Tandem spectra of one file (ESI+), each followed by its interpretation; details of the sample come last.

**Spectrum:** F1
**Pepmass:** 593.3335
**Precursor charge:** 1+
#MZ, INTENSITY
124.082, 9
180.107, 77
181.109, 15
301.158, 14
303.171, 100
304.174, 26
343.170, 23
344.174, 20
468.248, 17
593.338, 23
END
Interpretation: Likely formula C33H44N4O6 ([M+H]+, ion C33H45N4O6+). Class: Tetrapyrroles and derivatives. tR 4.7 min.
Peaks:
593.338: C33H45N4O6+ (precursor)
468.248: C26H34N3O5+ loss of C7H11NO
344.174: C22H22N3O+
343.170: C24H23O2+
303.171: C17H23N2O3+
301.158: C22H21O+
Chance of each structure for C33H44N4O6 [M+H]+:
Urobilinogen, CCC1=C(C)C(Cc2[nH]c(Cc3[nH]c(CC4NC(=O)C(C)=C4CC)c(C)c3CCC(=O)O)c(CCC(=O)O)c2C)NC1=O, p=0.47
CCC1=C(C)C(Cc2[nH]c(Cc3[nH]c(CC4NC(=O)C(CC)=C4C)c(C)c3CCC(=O)O)c(CCC(=O)O)c2C)NC1=O, p=0.14
something else, p=0.39

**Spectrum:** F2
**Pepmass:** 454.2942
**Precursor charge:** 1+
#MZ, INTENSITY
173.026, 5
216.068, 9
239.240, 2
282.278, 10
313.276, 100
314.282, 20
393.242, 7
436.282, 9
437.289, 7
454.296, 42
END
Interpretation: LPE 16:0, C21H44NO7P, [M+H]+; lysophosphatidylethanolamine by its class-specific fragments. tR 5.9 min.
Peaks:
454.296: C21H45NO7P+ (precursor)
436.282: C21H43NO6P+ loss of H2O
393.242: C19H38O6P+ loss of C2H7NO
313.276: C19H37O3+ loss of C2H8NO4P
282.278: C18H36NO+ loss of C3H9O6P

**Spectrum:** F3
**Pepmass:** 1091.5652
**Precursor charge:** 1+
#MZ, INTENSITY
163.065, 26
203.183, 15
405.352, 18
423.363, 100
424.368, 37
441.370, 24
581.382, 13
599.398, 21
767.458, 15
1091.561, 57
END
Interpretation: Likely formula C53H86O23 ([M+H]+, ion C53H87O23+). tR 3.8 min.
Peaks:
1091.561: C53H87O23+ (precursor)
767.458: C41H67O13+
441.370: C30H49O2+
423.363: C30H47O+
405.352: C30H45+
Chance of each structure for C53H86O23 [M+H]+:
CC1(C)CC(OC2OCC(O)C(O)C2O)C2(C)CCC3(C)C(=CCC4C5(C)CCC(OC6OC(C(=O)O)C(O)C(O)C6OC6OC(CO)C(O)C(O)C6OC6OC(CO)C(O)C(O)C6O)C(C)(CO)C5CCC43C)C2C1 (in silico), p=0.09
CC1(C)CC2C3=CCC4C5(C)CCC(OC6OC(C(=O)O)C(O)C(O)C6OC6OC(CO)C(O)C(O)C6OC6OC(CO)C(O)C(O)C6O)C(C)(CO)C5CCC4(C)C3(C)CCC2(C)CC1OC1OCC(O)C(O)C1O, p=0.08
something else, p=0.83

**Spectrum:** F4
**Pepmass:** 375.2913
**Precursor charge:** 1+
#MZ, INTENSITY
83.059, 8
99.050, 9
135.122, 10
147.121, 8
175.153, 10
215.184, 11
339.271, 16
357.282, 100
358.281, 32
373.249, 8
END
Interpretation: The ion is C24H39O3+. tR 5.3 min.
Peaks:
357.282: C24H37O2+ loss of H2O
339.271: C24H35O+ loss of 2 H2O

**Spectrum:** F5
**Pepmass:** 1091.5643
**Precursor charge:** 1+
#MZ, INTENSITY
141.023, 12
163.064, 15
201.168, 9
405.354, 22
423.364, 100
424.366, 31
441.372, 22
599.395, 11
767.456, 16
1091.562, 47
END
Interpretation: Likely formula C53H86O23 ([M+H]+, ion C53H87O23+). tR 3.8 min.
Peaks:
1091.562: C53H87O23+ (precursor)
767.456: C41H67O13+
441.372: C30H49O2+
423.364: C30H47O+
405.354: C30H45+
Chance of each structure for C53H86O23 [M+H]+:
CC1(C)CC(OC2OCC(O)C(O)C2O)C2(C)CCC3(C)C(=CCC4C5(C)CCC(OC6OC(C(=O)O)C(O)C(O)C6OC6OC(CO)C(O)C(O)C6OC6OC(CO)C(O)C(O)C6O)C(C)(CO)C5CCC43C)C2C1 (in silico), p=0.09
CC1(C)CC2C3=CCC4C5(C)CCC(OC6OC(C(=O)O)C(O)C(O)C6OC6OC(CO)C(O)C(O)C6OC6OC(CO)C(O)C(O)C6O)C(C)(CO)C5CCC4(C)C3(C)CCC2(C)CC1OC1OCC(O)C(O)C1O, p=0.08
something else, p=0.83

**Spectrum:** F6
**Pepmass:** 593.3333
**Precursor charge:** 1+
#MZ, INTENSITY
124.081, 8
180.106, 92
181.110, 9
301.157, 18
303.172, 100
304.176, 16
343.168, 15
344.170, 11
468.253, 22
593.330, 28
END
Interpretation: Likely formula C33H44N4O6 ([M+H]+, ion C33H45N4O6+). Class: Tetrapyrroles and derivatives. tR 4.6 min.
Peaks:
593.330: C33H45N4O6+ (precursor)
303.172: C17H23N2O3+
Chance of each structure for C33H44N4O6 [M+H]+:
Urobilinogen, CCC1=C(C)C(Cc2[nH]c(Cc3[nH]c(CC4NC(=O)C(C)=C4CC)c(C)c3CCC(=O)O)c(CCC(=O)O)c2C)NC1=O, p=0.47
CCC1=C(C)C(Cc2[nH]c(Cc3[nH]c(CC4NC(=O)C(CC)=C4C)c(C)c3CCC(=O)O)c(CCC(=O)O)c2C)NC1=O, p=0.14
something else, p=0.39

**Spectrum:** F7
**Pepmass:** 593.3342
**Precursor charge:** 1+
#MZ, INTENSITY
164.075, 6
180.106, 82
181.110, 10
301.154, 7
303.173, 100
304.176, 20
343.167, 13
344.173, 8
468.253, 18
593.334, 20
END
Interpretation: Likely formula C33H44N4O6 ([M+H]+, ion C33H45N4O6+). Class: Tetrapyrroles and derivatives. tR 4.7 min.
Peaks:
593.334: C33H45N4O6+ (precursor)
301.154: C17H21N2O3+
Chance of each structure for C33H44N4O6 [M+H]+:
Urobilinogen, CCC1=C(C)C(Cc2[nH]c(Cc3[nH]c(CC4NC(=O)C(C)=C4CC)c(C)c3CCC(=O)O)c(CCC(=O)O)c2C)NC1=O, p=0.47
CCC1=C(C)C(Cc2[nH]c(Cc3[nH]c(CC4NC(=O)C(CC)=C4C)c(C)c3CCC(=O)O)c(CCC(=O)O)c2C)NC1=O, p=0.14
something else, p=0.39

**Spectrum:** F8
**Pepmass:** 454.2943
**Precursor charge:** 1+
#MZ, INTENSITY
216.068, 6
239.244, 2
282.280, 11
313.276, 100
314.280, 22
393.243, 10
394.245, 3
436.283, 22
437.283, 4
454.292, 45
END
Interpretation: LPE 16:0, C21H44NO7P, [M+H]+; lysophosphatidylethanolamine by its class-specific fragments. tR 5.9 min.
Peaks:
454.292: C21H45NO7P+ (precursor)
436.283: C21H43NO6P+ loss of H2O
393.243: C19H38O6P+ loss of C2H7NO
313.276: C19H37O3+ loss of C2H8NO4P
282.280: C18H36NO+ loss of C3H9O6P

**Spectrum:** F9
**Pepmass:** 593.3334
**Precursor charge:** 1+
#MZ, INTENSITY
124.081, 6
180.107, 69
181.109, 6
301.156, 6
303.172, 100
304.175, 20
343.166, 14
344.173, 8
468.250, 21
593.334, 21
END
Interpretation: Likely formula C33H44N4O6 ([M+H]+, ion C33H45N4O6+). tR 4.7 min.
Peaks:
593.334: C33H45N4O6+ (precursor)
343.166: C19H23N2O4+
301.156: C17H21N2O3+
Chance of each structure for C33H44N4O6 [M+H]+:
Urobilinogen, CCC1=C(C)C(Cc2[nH]c(Cc3[nH]c(CC4NC(=O)C(C)=C4CC)c(C)c3CCC(=O)O)c(CCC(=O)O)c2C)NC1=O, p=0.47
CCC1=C(C)C(Cc2[nH]c(Cc3[nH]c(CC4NC(=O)C(CC)=C4C)c(C)c3CCC(=O)O)c(CCC(=O)O)c2C)NC1=O, p=0.14
something else, p=0.39

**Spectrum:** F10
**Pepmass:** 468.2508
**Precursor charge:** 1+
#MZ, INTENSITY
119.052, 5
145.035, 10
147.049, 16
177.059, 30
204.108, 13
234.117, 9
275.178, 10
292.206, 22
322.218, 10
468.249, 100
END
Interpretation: Likely formula C26H33N3O5 ([M+H]+, ion C26H34N3O5+). tR 2.8 min.
Peaks:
468.249: C26H34N3O5+ (precursor)
322.218: C22H28NO+ loss of C4H6N2O4
292.206: C21H26N+ loss of C5H8N2O5
275.178: C21H23+ loss of C5H11N3O5
Chance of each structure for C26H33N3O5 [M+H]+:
COc1cc(C=CC(=O)NCCCCNCCCNC(=O)C=Cc2ccc(O)cc2)ccc1O, p=0.20
COc1cc(C=CC(=O)N(CCCN)CCCCNC(=O)C=Cc2ccc(O)cc2)ccc1O, p=0.08
COc1cc(C=CC(=O)NCCCNCCCCNC(=O)C=Cc2ccc(O)cc2)ccc1O, p=0.08
COc1cc(C=CC(=O)N(CCCCN)CCCNC(=O)C=Cc2ccc(O)cc2)ccc1O, p=0.05
something else, p=0.59

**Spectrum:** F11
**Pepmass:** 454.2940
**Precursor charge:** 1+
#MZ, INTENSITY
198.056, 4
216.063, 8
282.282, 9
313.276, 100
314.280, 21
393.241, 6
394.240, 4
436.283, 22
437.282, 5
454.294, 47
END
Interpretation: [M+H]+ of LPE 16:0, C21H44NO7P (rule-based lipid annotation). tR 5.9 min.
Peaks:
454.294: C21H45NO7P+ (precursor)
436.283: C21H43NO6P+ loss of H2O
393.241: C19H38O6P+ loss of C2H7NO
313.276: C19H37O3+ loss of C2H8NO4P
216.063: C5H15NO6P+

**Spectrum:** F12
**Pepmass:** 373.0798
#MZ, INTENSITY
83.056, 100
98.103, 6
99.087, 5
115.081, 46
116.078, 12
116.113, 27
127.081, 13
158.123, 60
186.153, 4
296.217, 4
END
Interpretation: No annotation. tR 3.1 min.

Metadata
Organism or sample type: Homo sapiens
Mass spectrometer: impact
Sample metadata: clinical group: healthy; material: feces; extract: ethanol-water (9:1); time: day 6; method: C18 reverse phase, ESI positive, Maxis Impact HD
Project: Malawi Legume Study
Repository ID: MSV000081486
